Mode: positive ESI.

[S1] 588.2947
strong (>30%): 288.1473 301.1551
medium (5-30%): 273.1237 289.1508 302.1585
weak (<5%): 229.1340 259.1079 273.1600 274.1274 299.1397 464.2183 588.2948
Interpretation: Unassigned. RT 6.0 min.

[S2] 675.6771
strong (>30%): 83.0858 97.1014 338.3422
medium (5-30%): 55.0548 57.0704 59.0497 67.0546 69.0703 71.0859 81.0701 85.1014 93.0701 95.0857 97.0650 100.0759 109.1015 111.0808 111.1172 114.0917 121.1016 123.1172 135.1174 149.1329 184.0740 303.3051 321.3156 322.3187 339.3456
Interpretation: Peaks explained: 338.3422 C22H44NO+, 321.3156 C22H41O+, 97.1014 C7H13+, 95.0857 C7H11+, 83.0858 C6H11+, 69.0703 C5H9+. Composition C44H87N2O2+; not identified further. Likely class: Fatty Acyls. RT 6.1 min.

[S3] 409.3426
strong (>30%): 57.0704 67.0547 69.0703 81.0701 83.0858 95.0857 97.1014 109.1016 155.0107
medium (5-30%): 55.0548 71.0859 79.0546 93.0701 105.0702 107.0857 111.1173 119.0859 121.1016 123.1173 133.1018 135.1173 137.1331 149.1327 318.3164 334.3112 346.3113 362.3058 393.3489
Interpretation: Main product ions: 95.0857 C7H11+, 81.0701 C6H9+, 69.0703 C5H9+. Composition C24H45N2O3+; not identified further. RT 6.1 min.

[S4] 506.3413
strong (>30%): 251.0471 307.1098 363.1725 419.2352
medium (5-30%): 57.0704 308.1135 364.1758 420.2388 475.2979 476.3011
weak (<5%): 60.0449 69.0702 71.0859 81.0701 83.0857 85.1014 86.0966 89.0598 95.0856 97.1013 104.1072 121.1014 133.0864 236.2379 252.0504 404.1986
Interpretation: Unknown. RT 6.2 min.

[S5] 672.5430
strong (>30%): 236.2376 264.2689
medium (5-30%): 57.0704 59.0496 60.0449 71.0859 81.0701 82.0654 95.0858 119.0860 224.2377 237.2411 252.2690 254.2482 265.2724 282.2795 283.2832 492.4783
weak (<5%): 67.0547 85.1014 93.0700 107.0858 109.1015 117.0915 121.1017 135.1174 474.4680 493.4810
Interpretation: Assigned ions: 264.2689 C18H34N+, 236.2376 C16H30N+. HexCer 32:1;O2, C38H73NO8, [M+H]+; hexosylceramide by its class-specific fragments. RT 6.2 min.

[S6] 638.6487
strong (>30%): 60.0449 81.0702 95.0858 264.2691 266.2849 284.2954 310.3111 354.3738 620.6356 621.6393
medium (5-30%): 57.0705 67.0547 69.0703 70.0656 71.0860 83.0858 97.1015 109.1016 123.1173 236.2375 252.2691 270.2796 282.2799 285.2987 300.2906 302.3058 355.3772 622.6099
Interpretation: Fragment formulas: 284.2954 C18H38NO+, 60.0449 C2H6NO+. C41H84NO3+; most likely C41H83NO3 as [M+H]+. No structure assigned. RT 6.7 min.

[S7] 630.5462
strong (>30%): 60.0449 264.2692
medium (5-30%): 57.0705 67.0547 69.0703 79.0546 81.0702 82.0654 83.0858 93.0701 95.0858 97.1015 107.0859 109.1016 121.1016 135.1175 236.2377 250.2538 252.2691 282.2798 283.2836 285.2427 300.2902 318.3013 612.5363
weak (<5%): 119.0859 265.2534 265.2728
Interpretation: Composition C40H72NO4+; not identified further. RT 6.7 min.

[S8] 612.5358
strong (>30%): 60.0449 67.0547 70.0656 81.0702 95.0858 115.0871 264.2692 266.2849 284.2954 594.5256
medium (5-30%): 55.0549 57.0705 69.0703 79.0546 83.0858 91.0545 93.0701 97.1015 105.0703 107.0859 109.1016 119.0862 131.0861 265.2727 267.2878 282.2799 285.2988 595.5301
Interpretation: Formula C40H69NO3 ([M+H]+), rings plus double bonds: 7. No structure assigned. RT 6.8 min.

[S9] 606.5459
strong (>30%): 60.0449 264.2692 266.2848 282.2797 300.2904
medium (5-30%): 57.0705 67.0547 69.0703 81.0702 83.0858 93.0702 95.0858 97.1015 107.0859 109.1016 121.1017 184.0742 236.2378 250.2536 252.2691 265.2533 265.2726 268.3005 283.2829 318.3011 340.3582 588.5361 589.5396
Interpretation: Fragments: 300.2904 C18H38NO2+, 282.2797 C18H36NO+, 264.2692 C18H34N+, 60.0449 C2H6NO+. Composition C38H72NO4+; not identified further. RT 6.8 min.

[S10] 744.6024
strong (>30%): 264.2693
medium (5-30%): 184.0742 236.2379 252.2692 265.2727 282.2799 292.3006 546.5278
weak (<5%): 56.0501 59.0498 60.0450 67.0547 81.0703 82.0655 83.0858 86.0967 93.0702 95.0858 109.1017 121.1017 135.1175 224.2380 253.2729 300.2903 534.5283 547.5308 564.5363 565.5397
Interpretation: Peaks explained: 264.2693 C18H34N+, 252.2692 C17H34N+. C42H82NO9+; most likely C42H81NO9 as [M+H]+. No structure assigned. Likely class: Sphingolipids. RT 7.0 min.

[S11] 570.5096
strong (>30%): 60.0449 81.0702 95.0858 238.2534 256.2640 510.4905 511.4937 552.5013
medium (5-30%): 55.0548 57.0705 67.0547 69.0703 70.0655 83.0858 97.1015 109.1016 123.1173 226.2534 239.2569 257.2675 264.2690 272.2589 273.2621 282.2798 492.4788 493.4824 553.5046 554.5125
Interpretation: Ion formula probably C34H68NO5+. RT 7.2 min.
Chance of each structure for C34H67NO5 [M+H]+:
  CCCCCCCCCCCCCCC(OC(C)=O)C(=O)NC(CO)C(O)CCCCCCCCCCCCC (in silico): 0.11
  none of these: 0.89

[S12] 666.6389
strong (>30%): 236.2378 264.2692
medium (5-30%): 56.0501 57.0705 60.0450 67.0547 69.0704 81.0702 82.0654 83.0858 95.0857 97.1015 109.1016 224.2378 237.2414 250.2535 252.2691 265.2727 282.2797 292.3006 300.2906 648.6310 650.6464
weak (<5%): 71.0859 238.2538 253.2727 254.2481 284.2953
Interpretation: Peaks explained: 264.2692 C18H34N+, 236.2378 C16H30N+, 60.0450 C2H6NO+. Composition C42H84NO4+; not identified further. RT 7.4 min.

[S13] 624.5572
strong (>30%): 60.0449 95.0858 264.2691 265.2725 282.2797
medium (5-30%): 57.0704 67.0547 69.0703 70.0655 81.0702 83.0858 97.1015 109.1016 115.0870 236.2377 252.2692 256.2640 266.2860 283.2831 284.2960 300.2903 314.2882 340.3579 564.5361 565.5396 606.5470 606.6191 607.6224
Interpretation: Main product ions: 564.5361 C36H70NO3+, 282.2797 C18H36NO+, 264.2691 C18H34N+, 95.0858 C7H11+, 81.0702 C6H9+, 60.0449 C2H6NO+. C38H74NO5+; most likely C38H73NO5 as [M+H]+. No structure assigned. RT 7.5 min.

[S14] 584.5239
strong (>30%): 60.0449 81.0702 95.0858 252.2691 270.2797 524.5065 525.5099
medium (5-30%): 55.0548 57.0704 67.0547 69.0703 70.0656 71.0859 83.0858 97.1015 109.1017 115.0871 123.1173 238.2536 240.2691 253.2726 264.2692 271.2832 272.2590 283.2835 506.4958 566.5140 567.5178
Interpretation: Main product ions: 524.5065 C33H66NO3+, 270.2797 C17H36NO+, 252.2691 C17H34N+, 95.0858 C7H11+, 81.0702 C6H9+, 60.0449 C2H6NO+. C35H70NO5+; most likely C35H69NO5 as [M+H]+. No structure assigned. RT 7.5 min.

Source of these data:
Species: Mus musculus
MS platform: Q-Exactive
Study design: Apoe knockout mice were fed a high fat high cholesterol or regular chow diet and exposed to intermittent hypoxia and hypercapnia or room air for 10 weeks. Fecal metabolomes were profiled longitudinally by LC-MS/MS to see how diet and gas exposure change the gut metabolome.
Genotype: Apoe knockout
Material: feces
Study: ApoEKO IHC mousegut
